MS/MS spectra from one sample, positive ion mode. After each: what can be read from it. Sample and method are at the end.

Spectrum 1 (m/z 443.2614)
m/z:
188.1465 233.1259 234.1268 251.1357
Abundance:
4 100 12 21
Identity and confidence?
The ion is C22H36N4NaO4+. tR 3.1 min.

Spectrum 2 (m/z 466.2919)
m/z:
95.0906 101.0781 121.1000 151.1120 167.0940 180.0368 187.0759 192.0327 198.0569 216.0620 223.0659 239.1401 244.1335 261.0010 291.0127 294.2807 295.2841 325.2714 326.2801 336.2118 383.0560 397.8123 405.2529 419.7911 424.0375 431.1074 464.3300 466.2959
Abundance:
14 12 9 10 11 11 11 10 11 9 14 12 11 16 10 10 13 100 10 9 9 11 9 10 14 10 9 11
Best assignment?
Fragments are those of a lysophosphatidylethanolamine. Mass fits LPE 17:1, C22H44NO7P, as [M+H]+. tR 8.9 min.
Fragment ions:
121.1000: C9H13+
151.1120: C10H15O+
187.0759: C12H11O2+
216.0620: C5H15NO6P+
244.1335: C15H18NO2+
294.2807: C19H36NO+
325.2714: C20H37O3+
466.2959: C22H45NO7P+ (precursor)

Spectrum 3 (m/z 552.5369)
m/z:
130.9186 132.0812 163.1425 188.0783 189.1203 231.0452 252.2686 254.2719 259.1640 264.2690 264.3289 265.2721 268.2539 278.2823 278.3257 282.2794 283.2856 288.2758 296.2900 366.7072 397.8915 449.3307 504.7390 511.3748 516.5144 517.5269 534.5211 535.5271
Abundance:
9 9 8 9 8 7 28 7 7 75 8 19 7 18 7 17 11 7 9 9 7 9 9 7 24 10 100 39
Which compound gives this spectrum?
Lipid: Cer 18:1;O2/17:0 (C35H69NO3, [M+H]+). tR 12.1 min.
Fragment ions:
132.0812: C9H10N+
252.2686: C17H34N+
264.2690: C18H34N+
278.2823: C19H36N+
282.2794: C18H36NO+
516.5144: C35H66NO+
534.5211: C35H68NO2+

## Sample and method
Source given for the study: mixed oral bacterial isolates
Mass spectrometer: maXis
Material: biofilm extract
Medium: SHI medium with sucrose
Project: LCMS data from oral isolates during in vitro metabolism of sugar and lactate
